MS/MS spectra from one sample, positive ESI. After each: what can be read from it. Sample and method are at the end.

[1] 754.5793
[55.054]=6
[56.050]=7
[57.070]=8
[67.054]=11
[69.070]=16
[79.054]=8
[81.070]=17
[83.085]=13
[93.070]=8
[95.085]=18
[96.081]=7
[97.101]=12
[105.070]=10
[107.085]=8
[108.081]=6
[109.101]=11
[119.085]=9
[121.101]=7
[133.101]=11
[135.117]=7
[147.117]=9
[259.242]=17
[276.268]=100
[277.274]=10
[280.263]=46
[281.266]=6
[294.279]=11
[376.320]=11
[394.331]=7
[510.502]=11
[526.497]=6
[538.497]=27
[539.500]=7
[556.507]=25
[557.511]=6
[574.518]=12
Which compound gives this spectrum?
Likely formula C43H79NO9 ([M+H]+, ion C43H80NO9+). Confidence 0.91. RT 10.0 min.
Peak formulas, by exact mass: 55.054: C4H7+; 56.050: C3H6N+; 57.070: C4H9+; 67.054: C5H7+; 69.070: C5H9+; 79.054: C6H7+; 81.070: C6H9+; 83.085: C6H11+; 93.070: C7H9+; 95.085: C7H11+; 96.081: C6H10N+; 97.101: C7H13+; 105.070: C8H9+; 107.085: C8H11+; 108.081: C7H10N+; 109.101: C8H13+; 119.085: C9H11+; 121.101: C9H13+; 133.101: C10H13+; 135.117: C10H15+; 147.117: C11H15+; 259.242: C19H31+; 276.268: C19H34N+; 280.263: C18H34NO+; 294.279: C19H36NO+; 376.320: C24H42NO2+; 394.331: C24H44NO3+; 510.502: C36H64N+; 526.497: C36H64NO+; 556.507: C37H66NO2+; 574.518: C37H68NO3+

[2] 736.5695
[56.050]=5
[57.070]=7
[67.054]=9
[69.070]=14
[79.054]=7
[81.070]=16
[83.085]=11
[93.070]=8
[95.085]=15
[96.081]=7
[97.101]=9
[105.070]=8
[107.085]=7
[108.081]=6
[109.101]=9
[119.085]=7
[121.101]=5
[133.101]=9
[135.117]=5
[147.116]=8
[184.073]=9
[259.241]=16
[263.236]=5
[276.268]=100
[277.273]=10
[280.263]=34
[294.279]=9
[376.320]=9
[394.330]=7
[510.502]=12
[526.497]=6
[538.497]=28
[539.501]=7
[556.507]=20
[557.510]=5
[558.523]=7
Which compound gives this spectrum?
Likely formula C43H77NO8 ([M+H]+, ion C43H78NO8+). Confidence 0.94. RT 10.0 min.
Peak formulas, by exact mass: 56.050: C3H6N+; 57.070: C4H9+; 67.054: C5H7+; 69.070: C5H9+; 79.054: C6H7+; 81.070: C6H9+; 83.085: C6H11+; 93.070: C7H9+; 95.085: C7H11+; 96.081: C6H10N+; 97.101: C7H13+; 105.070: C8H9+; 107.085: C8H11+; 108.081: C7H10N+; 109.101: C8H13+; 119.085: C9H11+; 121.101: C9H13+; 133.101: C10H13+; 135.117: C10H15+; 147.116: C11H15+; 259.241: C19H31+; 263.236: C18H31O+; 276.268: C19H34N+; 280.263: C18H34NO+; 294.279: C19H36NO+; 376.320: C24H42NO2+; 394.330: C24H44NO3+; 510.502: C36H64N+; 526.497: C36H64NO+; 538.497: C37H64NO+; 556.507: C37H66NO2+; 558.523: C37H68NO2+

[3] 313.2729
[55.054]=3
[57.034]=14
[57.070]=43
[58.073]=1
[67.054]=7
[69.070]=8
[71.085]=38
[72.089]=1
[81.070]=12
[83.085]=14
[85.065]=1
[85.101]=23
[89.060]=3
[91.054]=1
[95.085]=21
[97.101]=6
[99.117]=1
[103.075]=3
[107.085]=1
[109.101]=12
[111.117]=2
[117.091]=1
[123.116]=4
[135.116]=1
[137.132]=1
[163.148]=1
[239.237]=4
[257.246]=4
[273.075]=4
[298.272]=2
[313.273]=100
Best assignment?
Ion formula C19H37O3+; adduct and structure open. Class: Glycerolipids. Confidence 1.00. RT 10.0 min.
Peak formulas, by exact mass: 55.054: C4H7+; 57.034: C3H5O+; 57.070: C4H9+; 67.054: C5H7+; 69.070: C5H9+; 71.085: C5H11+; 81.070: C6H9+; 83.085: C6H11+; 85.101: C6H13+; 95.085: C7H11+; 97.101: C7H13+; 103.075: C5H11O2+; 109.101: C8H13+; 111.117: C8H15+; 123.116: C9H15+; 239.237: C16H31O+ loss of C3H6O2; 257.246: C16H33O2+ loss of C3H4O; 313.273: C19H37O3+ (precursor)

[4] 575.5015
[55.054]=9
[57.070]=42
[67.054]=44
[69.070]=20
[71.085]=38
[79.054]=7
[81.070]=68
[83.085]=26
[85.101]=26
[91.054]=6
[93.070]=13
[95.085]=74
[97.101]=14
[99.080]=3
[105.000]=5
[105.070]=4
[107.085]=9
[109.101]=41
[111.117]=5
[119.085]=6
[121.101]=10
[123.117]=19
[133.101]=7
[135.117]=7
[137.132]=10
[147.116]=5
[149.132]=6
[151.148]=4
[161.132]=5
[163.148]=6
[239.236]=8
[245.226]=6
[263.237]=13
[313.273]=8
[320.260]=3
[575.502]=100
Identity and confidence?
Ion formula C37H67O4+; adduct and structure open. Class: Glycerolipids. Confidence 1.00. RT 10.1 min.
Peak formulas, by exact mass: 55.054: C4H7+; 57.070: C4H9+; 67.054: C5H7+; 69.070: C5H9+; 71.085: C5H11+; 79.054: C6H7+; 81.070: C6H9+; 83.085: C6H11+; 85.101: C6H13+; 91.054: C7H7+; 93.070: C7H9+; 95.085: C7H11+; 97.101: C7H13+; 99.080: C6H11O+; 105.070: C8H9+; 107.085: C8H11+; 109.101: C8H13+; 111.117: C8H15+; 119.085: C9H11+; 121.101: C9H13+; 123.117: C9H15+; 133.101: C10H13+; 135.117: C10H15+; 137.132: C10H17+; 147.116: C11H15+; 149.132: C11H17+; 151.148: C11H19+; 161.132: C12H17+; 163.148: C12H19+; 239.236: C16H31O+; 245.226: C18H29+; 263.237: C18H31O+; 313.273: C19H37O3+; 575.502: C37H67O4+ (precursor)

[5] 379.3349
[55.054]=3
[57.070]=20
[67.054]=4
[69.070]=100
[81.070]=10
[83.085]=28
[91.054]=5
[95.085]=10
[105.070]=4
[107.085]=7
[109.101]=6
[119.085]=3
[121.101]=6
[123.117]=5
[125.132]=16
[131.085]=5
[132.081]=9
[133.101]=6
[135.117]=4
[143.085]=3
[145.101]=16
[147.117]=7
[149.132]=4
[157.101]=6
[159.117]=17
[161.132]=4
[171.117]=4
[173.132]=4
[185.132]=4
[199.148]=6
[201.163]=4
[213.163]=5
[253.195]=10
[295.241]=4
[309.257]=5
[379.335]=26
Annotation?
Ion formula C28H43+; adduct and structure open. Class: Steroids and steroid derivatives. Confidence 1.00. RT 10.1 min.
Peak formulas, by exact mass: 57.070: C4H9+; 67.054: C5H7+; 69.070: C5H9+; 81.070: C6H9+; 83.085: C6H11+; 91.054: C7H7+; 95.085: C7H11+; 107.085: C8H11+; 109.101: C8H13+; 121.101: C9H13+; 123.117: C9H15+; 125.132: C9H17+; 131.085: C10H11+; 133.101: C10H13+; 145.101: C11H13+; 147.117: C11H15+; 157.101: C12H13+; 159.117: C12H15+; 173.132: C13H17+; 185.132: C14H17+; 199.148: C15H19+; 213.163: C16H21+; 253.195: C19H25+; 295.241: C22H31+ loss of C6H12; 309.257: C23H33+ loss of C5H10; 379.335: C28H43+ (precursor)
Possible structures (probability): Ergosterol, CC(C)C(C)C=CC(C)C1CCC2C3=CC=C4CC(O)CCC4(C)C3CCC21C as [M+H-H2O]+, p=26%; CC(C)C(C)C=CC(C)C1CCC2C3C(O)C=C4CC(O)CCC4(C)C3CCC12C as [M+H-2H2O]+, p=8%; CC1=C(C=CC2=CCCC3(C)C2CCC3C(C)C=CC(C)C(C)C)CC(O)CC1 as [M+H-H2O]+, p=4%; ergosta-7,22-diene-3beta,6beta-diol, CC(C)C(C)C=CC(C)C1CCC2C3=CC(O)C4CC(O)CCC4(C)C3CCC21C as [M+H-2H2O]+, p=3%; none of these, p=59%

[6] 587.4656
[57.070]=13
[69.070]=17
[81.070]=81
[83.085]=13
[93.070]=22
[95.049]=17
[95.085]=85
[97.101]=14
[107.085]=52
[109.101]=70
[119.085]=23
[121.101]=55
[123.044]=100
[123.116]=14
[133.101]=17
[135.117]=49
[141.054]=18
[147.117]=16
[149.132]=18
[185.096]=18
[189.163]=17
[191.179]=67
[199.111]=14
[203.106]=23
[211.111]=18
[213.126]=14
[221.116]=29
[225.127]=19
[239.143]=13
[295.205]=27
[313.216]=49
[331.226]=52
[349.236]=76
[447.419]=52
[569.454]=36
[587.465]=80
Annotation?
Ion formula C37H63O5+; adduct and structure open. Class: Prenol lipids. Confidence 0.99. RT 10.1 min.
Peak formulas, by exact mass: 57.070: C4H9+; 69.070: C5H9+; 81.070: C6H9+; 83.085: C6H11+; 93.070: C7H9+; 95.049: C6H7O+; 95.085: C7H11+; 97.101: C7H13+; 107.085: C8H11+; 109.101: C8H13+; 119.085: C9H11+; 121.101: C9H13+; 123.044: C7H7O2+; 123.116: C9H15+; 133.101: C10H13+; 135.117: C10H15+; 141.054: C7H9O3+; 147.117: C11H15+; 149.132: C11H17+; 185.096: C13H13O+; 189.163: C14H21+; 191.179: C14H23+; 199.111: C14H15O+; 203.106: C13H15O2+; 211.111: C15H15O+; 213.126: C15H17O+; 221.116: C13H17O3+; 225.127: C16H17O+; 239.143: C17H19O+; 295.205: C21H27O+; 313.216: C21H29O2+; 331.226: C21H31O3+; 349.236: C21H33O4+; 447.419: C30H55O2+; 569.454: C37H61O4+ loss of H2O; 587.465: C37H63O5+ (precursor)

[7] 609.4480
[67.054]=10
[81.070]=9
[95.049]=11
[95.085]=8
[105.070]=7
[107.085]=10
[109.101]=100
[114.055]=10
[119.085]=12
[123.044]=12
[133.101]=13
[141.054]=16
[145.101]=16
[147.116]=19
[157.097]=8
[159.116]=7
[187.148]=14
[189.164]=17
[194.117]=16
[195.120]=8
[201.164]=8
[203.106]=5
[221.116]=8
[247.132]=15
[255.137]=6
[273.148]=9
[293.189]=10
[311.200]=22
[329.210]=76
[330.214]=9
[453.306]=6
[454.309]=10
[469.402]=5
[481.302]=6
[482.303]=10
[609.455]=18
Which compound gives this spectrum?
Ion formula C37H62NaO5+; adduct and structure open. Another ion of the same compound would help confirm this. Confidence 0.97. RT 10.2 min.
Peak formulas, by exact mass: 67.054: C5H7+; 81.070: C6H9+; 95.049: C6H7O+; 95.085: C7H11+; 105.070: C8H9+; 107.085: C8H11+; 109.101: C8H13+; 119.085: C9H11+; 123.044: C7H7O2+; 133.101: C10H13+; 141.054: C7H9O3+; 145.101: C11H13+; 147.116: C11H15+; 159.116: C12H15+; 187.148: C14H19+; 189.164: C14H21+; 201.164: C15H21+; 203.106: C13H15O2+; 221.116: C13H17O3+; 247.132: C15H19O3+; 255.137: C17H19O2+; 273.148: C17H21O3+; 293.189: C21H25O+; 311.200: C21H27O2+; 329.210: C21H29O3+; 609.455: C37H62NaO5+ (precursor)

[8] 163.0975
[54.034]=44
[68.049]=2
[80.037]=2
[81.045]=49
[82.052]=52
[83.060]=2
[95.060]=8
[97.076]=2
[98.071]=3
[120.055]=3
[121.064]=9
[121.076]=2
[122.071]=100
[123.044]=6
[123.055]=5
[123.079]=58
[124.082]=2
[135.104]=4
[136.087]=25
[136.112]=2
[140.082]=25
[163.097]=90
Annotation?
Ion formula C8H11N4+; adduct and structure open. Confidence 1.00. RT 10.2 min.
Peak formulas, by exact mass: 54.034: C3H4N+; 81.045: C4H5N2+ loss of C4H6N2; 95.060: C5H7N2+ loss of C3H4N2; 122.071: C6H8N3+ loss of C2H3N; 123.079: C6H9N3+•; 136.087: C7H10N3+ loss of HCN; 163.097: C8H11N4+ (precursor)

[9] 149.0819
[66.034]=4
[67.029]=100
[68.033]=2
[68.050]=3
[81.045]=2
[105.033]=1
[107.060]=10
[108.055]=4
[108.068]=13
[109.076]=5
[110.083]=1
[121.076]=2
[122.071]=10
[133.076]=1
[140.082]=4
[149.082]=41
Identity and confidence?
Ion formula C7H9N4+; adduct and structure open. Confidence 1.00. RT 10.2 min.
Peak formulas, by exact mass: 66.034: C4H4N+ loss of C3H5N3; 67.029: C3H3N2+ loss of C4H6N2; 107.060: C6H7N2+ loss of CH2N2; 108.055: C5H6N3+ loss of C2H3N; 108.068: C6H8N2+•; 109.076: C6H9N2+ loss of CN2; 122.071: C6H8N3+ loss of HCN; 149.082: C7H9N4+ (precursor)

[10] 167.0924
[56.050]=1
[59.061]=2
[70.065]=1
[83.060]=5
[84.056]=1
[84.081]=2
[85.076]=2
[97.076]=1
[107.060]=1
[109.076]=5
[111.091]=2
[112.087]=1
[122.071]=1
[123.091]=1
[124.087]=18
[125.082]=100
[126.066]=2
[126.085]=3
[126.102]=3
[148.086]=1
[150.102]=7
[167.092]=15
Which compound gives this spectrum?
Likely formula C7H10N4O ([M+H]+, ion C7H11N4O+). Class: Organonitrogen compounds. Confidence 0.95. RT 10.3 min.
Peak formulas, by exact mass: 83.060: C4H7N2+ loss of C3H4N2O; 109.076: C6H9N2+ loss of CH2N2O; 124.087: C6H10N3+ loss of HNCO; 125.082: C5H9N4+ loss of C2H2O; 167.092: C7H11N4O+ (precursor)
Possible structures for C7H10N4O [M+H]+ (probability): CC(=O)Nc1nc(C)nc(C)n1 (in silico), p=6%; CC(=O)Nc1nnc(C)c(C)n1 (in silico), p=5%; N-[6-(methylamino)pyrimidin-4-yl]acetamide, CNc1cc(NC(C)=O)ncn1, p=4%; none of these, p=85%

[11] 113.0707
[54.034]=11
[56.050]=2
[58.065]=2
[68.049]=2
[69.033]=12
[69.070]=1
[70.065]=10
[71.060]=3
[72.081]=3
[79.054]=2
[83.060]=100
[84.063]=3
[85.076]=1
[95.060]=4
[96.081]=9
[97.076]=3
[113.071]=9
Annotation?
Ion formula C5H9N2O+; adduct and structure open. Confidence 1.00. RT 10.3 min.
Peak formulas, by exact mass: 54.034: C3H4N+ loss of C2H5NO; 69.033: C4H5O+ loss of CH4N2; 70.065: C4H8N+ loss of HNCO; 83.060: C4H7N2+ loss of CH2O; 95.060: C5H7N2+ loss of H2O; 113.071: C5H9N2O+ (precursor)

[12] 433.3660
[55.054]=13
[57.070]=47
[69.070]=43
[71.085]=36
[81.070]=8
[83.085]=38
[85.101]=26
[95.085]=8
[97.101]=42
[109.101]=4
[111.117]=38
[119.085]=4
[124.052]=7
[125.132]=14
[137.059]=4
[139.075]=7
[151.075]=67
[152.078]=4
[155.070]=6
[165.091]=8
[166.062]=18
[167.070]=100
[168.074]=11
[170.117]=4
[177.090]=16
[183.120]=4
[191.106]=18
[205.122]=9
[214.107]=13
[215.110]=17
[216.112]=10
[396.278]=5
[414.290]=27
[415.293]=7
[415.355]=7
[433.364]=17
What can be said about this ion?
Likely formula C28H48O3 ([M+H]+, ion C28H49O3+). Class: Prenol lipids. Confidence 0.75. RT 10.3 min.
Peak formulas, by exact mass: 55.054: C4H7+; 57.070: C4H9+; 69.070: C5H9+; 71.085: C5H11+; 81.070: C6H9+; 83.085: C6H11+; 85.101: C6H13+; 95.085: C7H11+; 97.101: C7H13+; 111.117: C8H15+; 119.085: C9H11+; 125.132: C9H17+; 137.059: C8H9O2+; 139.075: C8H11O2+; 151.075: C9H11O2+; 155.070: C8H11O3+; 165.091: C10H13O2+; 166.062: C9H10O3+•; 167.070: C9H11O3+; 177.090: C11H13O2+; 191.106: C12H15O2+; 205.122: C13H17O2+; 415.355: C28H47O2+ loss of H2O; 433.364: C28H49O3+ (precursor)

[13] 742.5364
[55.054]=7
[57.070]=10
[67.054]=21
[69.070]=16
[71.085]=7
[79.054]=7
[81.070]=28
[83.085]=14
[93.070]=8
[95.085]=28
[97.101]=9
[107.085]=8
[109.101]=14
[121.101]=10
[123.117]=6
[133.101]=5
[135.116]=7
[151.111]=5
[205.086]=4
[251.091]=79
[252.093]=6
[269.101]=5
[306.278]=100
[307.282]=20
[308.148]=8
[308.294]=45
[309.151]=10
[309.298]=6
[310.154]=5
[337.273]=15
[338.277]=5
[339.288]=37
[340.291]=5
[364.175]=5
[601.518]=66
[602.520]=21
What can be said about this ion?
phosphatidylethanolamine; PE 36:3; C41H76NO8P; [M+H]+. Only the total of carbons and double bonds is known. RT 10.3 min.
Peak formulas, by exact mass: 55.054: C4H7+; 57.070: C4H9+; 67.054: C5H7+; 69.070: C5H9+; 71.085: C5H11+; 79.054: C6H7+; 81.070: C6H9+; 83.085: C6H11+; 93.070: C7H9+; 95.085: C7H11+; 97.101: C7H13+; 107.085: C8H11+; 109.101: C8H13+; 121.101: C9H13+; 123.117: C9H15+; 133.101: C10H13+; 135.116: C10H15+; 151.111: C10H15O+; 205.086: C12H13O3+; 251.091: C13H15O5+; 306.278: C20H36NO+; 308.148: C16H22NO5+; 308.294: C20H38NO+; 337.273: C21H37O3+; 339.288: C21H39O3+; 601.518: C39H69O4+

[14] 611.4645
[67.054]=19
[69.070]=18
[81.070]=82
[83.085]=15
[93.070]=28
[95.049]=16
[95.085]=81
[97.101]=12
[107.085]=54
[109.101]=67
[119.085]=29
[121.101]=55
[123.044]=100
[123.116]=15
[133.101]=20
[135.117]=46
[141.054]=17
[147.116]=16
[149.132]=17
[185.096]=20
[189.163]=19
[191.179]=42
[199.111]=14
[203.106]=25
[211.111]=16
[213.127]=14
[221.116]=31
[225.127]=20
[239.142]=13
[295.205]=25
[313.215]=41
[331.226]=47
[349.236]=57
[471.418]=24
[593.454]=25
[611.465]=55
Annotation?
Best ion formula, uncertain: C39H63O5+. Another ion of the same compound would help confirm this. Confidence 0.67. RT 10.4 min.
Peak formulas, by exact mass: 67.054: C5H7+; 69.070: C5H9+; 81.070: C6H9+; 83.085: C6H11+; 93.070: C7H9+; 95.049: C6H7O+; 95.085: C7H11+; 97.101: C7H13+; 107.085: C8H11+; 109.101: C8H13+; 119.085: C9H11+; 121.101: C9H13+; 123.044: C7H7O2+; 123.116: C9H15+; 133.101: C10H13+; 135.117: C10H15+; 141.054: C7H9O3+; 147.116: C11H15+; 149.132: C11H17+; 185.096: C13H13O+; 189.163: C14H21+; 191.179: C14H23+; 199.111: C14H15O+; 203.106: C13H15O2+; 211.111: C15H15O+; 213.127: C15H17O+; 221.116: C13H17O3+; 225.127: C16H17O+; 239.142: C17H19O+; 295.205: C21H27O+; 313.215: C21H29O2+; 331.226: C21H31O3+; 349.236: C21H33O4+; 471.418: C32H55O2+; 593.454: C39H61O4+ loss of H2O; 611.465: C39H63O5+ (precursor)

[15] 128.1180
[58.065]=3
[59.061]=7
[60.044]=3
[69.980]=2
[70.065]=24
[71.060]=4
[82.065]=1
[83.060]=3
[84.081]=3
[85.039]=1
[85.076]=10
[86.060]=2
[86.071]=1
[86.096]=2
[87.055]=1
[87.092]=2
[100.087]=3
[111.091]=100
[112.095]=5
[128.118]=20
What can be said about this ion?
Ion formula C6H14N3+; adduct and structure open. Confidence 1.00. RT 10.4 min.
Peak formulas, by exact mass: 59.061: C2H7N2+ loss of C4H7N; 70.065: C4H8N+ loss of C2H6N2; 85.076: C4H9N2+ loss of C2H5N; 111.091: C6H11N2+ loss of NH3; 128.118: C6H14N3+ (precursor)
Possible structures for C6H13N3 [M+H]+ (probability): 2-(2-methyl-4,5-dihydroimidazol-1-yl)ethanamine, CC1=NCCN1CCN, p=10%; none of these, p=90%

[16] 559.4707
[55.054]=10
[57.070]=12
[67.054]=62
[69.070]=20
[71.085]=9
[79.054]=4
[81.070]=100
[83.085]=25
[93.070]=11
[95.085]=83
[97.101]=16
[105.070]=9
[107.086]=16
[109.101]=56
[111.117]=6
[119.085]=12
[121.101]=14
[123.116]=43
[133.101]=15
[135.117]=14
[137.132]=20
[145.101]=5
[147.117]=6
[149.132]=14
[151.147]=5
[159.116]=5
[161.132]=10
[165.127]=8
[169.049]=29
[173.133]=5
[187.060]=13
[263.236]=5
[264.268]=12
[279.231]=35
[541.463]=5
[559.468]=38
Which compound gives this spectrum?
Best ion formula, uncertain: C36H63O4+. Confidence 0.82. RT 10.4 min.
Peak formulas, by exact mass: 55.054: C4H7+; 57.070: C4H9+; 67.054: C5H7+; 69.070: C5H9+; 71.085: C5H11+; 79.054: C6H7+; 81.070: C6H9+; 83.085: C6H11+; 93.070: C7H9+; 95.085: C7H11+; 97.101: C7H13+; 105.070: C8H9+; 107.086: C8H11+; 109.101: C8H13+; 111.117: C8H15+; 119.085: C9H11+; 121.101: C9H13+; 123.116: C9H15+; 133.101: C10H13+; 135.117: C10H15+; 137.132: C10H17+; 145.101: C11H13+; 147.117: C11H15+; 149.132: C11H17+; 151.147: C11H19+; 159.116: C12H15+; 161.132: C12H17+; 165.127: C11H17O+; 169.049: C8H9O4+; 173.133: C13H17+; 263.236: C18H31O+; 279.231: C18H31O2+; 559.468: C36H63O4+ (precursor)

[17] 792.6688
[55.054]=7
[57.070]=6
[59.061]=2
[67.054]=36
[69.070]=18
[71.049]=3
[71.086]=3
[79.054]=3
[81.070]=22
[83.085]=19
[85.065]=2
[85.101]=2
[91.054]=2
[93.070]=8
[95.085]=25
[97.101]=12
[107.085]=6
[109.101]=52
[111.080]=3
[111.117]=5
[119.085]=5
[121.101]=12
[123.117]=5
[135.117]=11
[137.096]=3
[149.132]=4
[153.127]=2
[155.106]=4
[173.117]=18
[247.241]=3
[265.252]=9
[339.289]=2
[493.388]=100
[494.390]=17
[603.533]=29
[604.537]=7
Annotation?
Best ion formula, uncertain: C48H90NO7+. RT 10.4 min.
Peak formulas, by exact mass: 55.054: C4H7+; 57.070: C4H9+; 67.054: C5H7+; 69.070: C5H9+; 81.070: C6H9+; 83.085: C6H11+; 93.070: C7H9+; 95.085: C7H11+; 97.101: C7H13+; 107.085: C8H11+; 109.101: C8H13+; 111.117: C8H15+; 119.085: C9H11+; 121.101: C9H13+; 123.117: C9H15+; 135.117: C10H15+; 149.132: C11H17+; 173.117: C9H17O3+; 265.252: C18H33O+; 493.388: C30H53O5+; 603.533: C39H71O4+

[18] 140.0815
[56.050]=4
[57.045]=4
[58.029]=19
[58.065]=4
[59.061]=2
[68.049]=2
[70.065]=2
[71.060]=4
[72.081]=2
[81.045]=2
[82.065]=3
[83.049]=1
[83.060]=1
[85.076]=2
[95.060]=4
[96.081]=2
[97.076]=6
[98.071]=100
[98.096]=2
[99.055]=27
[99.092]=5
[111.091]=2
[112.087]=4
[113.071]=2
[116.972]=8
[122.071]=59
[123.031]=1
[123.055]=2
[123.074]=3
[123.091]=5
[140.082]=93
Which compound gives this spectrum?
Ion formula C6H10N3O+; adduct and structure open. Confidence 0.99. RT 10.5 min.
Peak formulas, by exact mass: 56.050: C3H6N+ loss of C3H4N2O; 58.029: C2H4NO+ loss of C4H6N2; 71.060: C3H7N2+ loss of C3H3NO; 95.060: C5H7N2+ loss of CH3NO; 97.076: C5H9N2+ loss of HNCO; 98.071: C4H8N3+ loss of C2H2O; 99.055: C4H7N2O+ loss of C2H3N; 122.071: C6H8N3+ loss of H2O; 140.082: C6H10N3O+ (precursor)

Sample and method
Source: Alternaria
Instrument: Q Exactive
This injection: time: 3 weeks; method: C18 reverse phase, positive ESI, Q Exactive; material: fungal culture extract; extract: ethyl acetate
Study: Chemical and Genetic Fungal Diversity
